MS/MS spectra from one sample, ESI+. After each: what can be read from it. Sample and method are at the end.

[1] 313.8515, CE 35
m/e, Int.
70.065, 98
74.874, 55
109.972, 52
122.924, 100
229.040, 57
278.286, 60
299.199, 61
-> Not annotated. RT = 8.1 min

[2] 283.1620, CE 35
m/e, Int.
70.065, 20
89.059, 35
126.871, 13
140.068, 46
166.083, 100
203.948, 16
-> Ion formula C12H24N2NaO4+; adduct and structure open. This ion alone may not settle the call. Estimated probability 0.95. RT = 8.4 min.
Peak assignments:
  m/z 166.083 C7H13NNaO2+
  m/z 140.068 C5H11NNaO2+
  m/z 89.059 C4H9O2+
  m/z 70.065 C4H8N+

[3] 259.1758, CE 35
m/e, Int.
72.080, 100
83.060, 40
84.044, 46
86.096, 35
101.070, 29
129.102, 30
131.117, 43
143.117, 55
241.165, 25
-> C11H23N4O3+; most likely C11H22N4O3 as [M+H]+. No structure assigned. Estimated probability 0.85. RT = 8.0 min.
Peak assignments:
  m/z 241.165 C11H21N4O2+ (H2O lost)
  m/z 143.117 C7H15N2O+
  m/z 131.117 C6H15N2O+
  m/z 129.102 C6H13N2O+
  m/z 101.070 C4H9N2O+
  m/z 86.096 C5H12N+
  m/z 84.044 C4H6NO+
  m/z 83.060 C4H7N2+
  m/z 72.080 C4H10N+

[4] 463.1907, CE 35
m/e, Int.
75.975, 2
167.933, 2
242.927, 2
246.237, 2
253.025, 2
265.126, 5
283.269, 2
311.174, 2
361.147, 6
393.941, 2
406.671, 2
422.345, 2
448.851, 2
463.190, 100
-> Unassigned. RT = 8.4 min

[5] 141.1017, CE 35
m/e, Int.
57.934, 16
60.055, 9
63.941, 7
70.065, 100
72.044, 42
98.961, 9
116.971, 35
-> Ion formula C7H13N2O+; adduct and structure open. Possibly formed in the source. Estimated probability 0.99. RT = 8.3 min.
Peak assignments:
  m/z 72.044 C3H6NO+ (C4H7N lost)
  m/z 70.065 C4H8N+ (C3H5NO lost)

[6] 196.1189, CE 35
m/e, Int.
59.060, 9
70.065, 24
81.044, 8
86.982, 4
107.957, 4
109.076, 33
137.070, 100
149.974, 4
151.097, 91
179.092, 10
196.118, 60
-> C8H14N5O+; most likely C8H13N5O as [M+H]+. No structure assigned. Estimated probability 0.75. RT = 8.0 min.
Peak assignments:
  m/z 196.118 precursor
  m/z 179.092 C8H11N4O+ (NH3 lost)
  m/z 151.097 C7H11N4+ (CH3NO lost)
  m/z 137.070 C7H9N2O+ (CH5N3 lost)
  m/z 109.076 C6H9N2+ (C2H5N3O lost)
  m/z 81.044 C4H5N2+
  m/z 70.065 C4H8N+
  m/z 59.060 C2H7N2+

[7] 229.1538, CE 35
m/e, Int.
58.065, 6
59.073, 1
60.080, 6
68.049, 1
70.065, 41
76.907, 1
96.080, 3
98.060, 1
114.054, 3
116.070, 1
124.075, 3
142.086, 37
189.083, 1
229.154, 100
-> Ion formula C11H21N2O3+; adduct and structure open. Estimated probability 0.99. RT = 8.6 min.
Peak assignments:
  m/z 229.154 precursor
  m/z 142.086 C7H12NO2+ (C4H9NO lost)
  m/z 124.075 C7H10NO+
  m/z 114.054 C5H8NO2+
  m/z 96.080 C6H10N+
  m/z 70.065 C4H8N+
  m/z 60.080 C3H10N+
  m/z 58.065 C3H8N+
Possible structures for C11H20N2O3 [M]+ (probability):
  Tmap, CC(C(=O)N1CCCC1C(=O)[O-])[N+](C)(C)C 0.30
  not listed 0.70

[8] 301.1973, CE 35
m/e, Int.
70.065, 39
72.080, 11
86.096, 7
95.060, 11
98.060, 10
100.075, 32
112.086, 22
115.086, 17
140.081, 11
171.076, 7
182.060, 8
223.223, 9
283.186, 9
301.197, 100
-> C12H25N6O3+; most likely C12H24N6O3 as [M+H]+. No structure assigned. Estimated probability 0.87. RT = 8.3 min.
Peak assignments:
  m/z 301.197 precursor
  m/z 283.186 C12H23N6O2+ (H2O lost)
  m/z 171.076 C7H11N2O3+
  m/z 140.081 C6H10N3O+
  m/z 115.086 C5H11N2O+
  m/z 112.086 C5H10N3+
  m/z 100.075 C5H10NO+
  m/z 98.060 C5H8NO+
  m/z 95.060 C5H7N2+
  m/z 86.096 C5H12N+
  m/z 72.080 C4H10N+
  m/z 70.065 C4H8N+

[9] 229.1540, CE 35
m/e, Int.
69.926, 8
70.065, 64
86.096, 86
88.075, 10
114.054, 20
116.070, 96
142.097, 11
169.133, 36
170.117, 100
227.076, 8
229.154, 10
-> C11H21N2O3+; most likely C11H20N2O3 as [M+H]+. No structure assigned. Estimated probability 0.89. RT = 8.0 min.
Peak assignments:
  m/z 229.154 precursor
  m/z 170.117 C9H16NO2+ (C2H5NO lost)
  m/z 169.133 C9H17N2O+ (C2H4O2 lost)
  m/z 116.070 C5H10NO2+
  m/z 114.054 C5H8NO2+
  m/z 88.075 C4H10NO+
  m/z 86.096 C5H12N+
  m/z 70.065 C4H8N+

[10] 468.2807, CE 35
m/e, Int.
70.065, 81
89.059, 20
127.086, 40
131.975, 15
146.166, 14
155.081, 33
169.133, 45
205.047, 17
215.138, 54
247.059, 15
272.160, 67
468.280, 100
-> C22H38N5O6+; most likely C22H37N5O6 as [M+H]+. No structure assigned. Class: Polypeptides. Estimated probability 0.93. RT = 8.1 min.
Peak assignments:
  m/z 468.280 precursor
  m/z 272.160 C12H22N3O4+
  m/z 247.059 C13H11O5+
  m/z 215.138 C10H19N2O3+
  m/z 205.047 C9H7N3O3+•
  m/z 169.133 C9H17N2O+
  m/z 155.081 C7H11N2O2+
  m/z 127.086 C6H11N2O+
  m/z 70.065 C4H8N+
Possible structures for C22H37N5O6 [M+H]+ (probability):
  CC(C)C(NC(=O)C1CCCN1C(=O)CNC(=O)C(NC(=O)C1CCCN1)C(C)C)C(=O)O (in silico) 0.22
  not listed 0.78

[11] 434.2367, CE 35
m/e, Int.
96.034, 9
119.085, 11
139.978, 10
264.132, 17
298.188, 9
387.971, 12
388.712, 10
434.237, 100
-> No annotation. RT = 8.6 min

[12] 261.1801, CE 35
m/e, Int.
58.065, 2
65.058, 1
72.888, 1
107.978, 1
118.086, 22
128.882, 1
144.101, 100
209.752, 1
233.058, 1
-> Tentative composition C12H25N2O4+. Estimated probability 0.52. RT = 8.4 min.
Peak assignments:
  m/z 144.101 C7H14NO2+
  m/z 118.086 C5H12NO2+

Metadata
Source: Homo sapiens
Acquired on: Obitrap ID-X Tribrid
Run details: clinical group: deceased body donor; material: tibial bone; time: 834 days post-mortem; method: HILIC, positive ESI, metabolomics; decomposition stage: Skeletonised
Project: The “ForensOMICS” approach to forensic post-mortem interval estimation: combining metabolomics, lipidomics and proteomics for the analysis human skeletal remains
Accession: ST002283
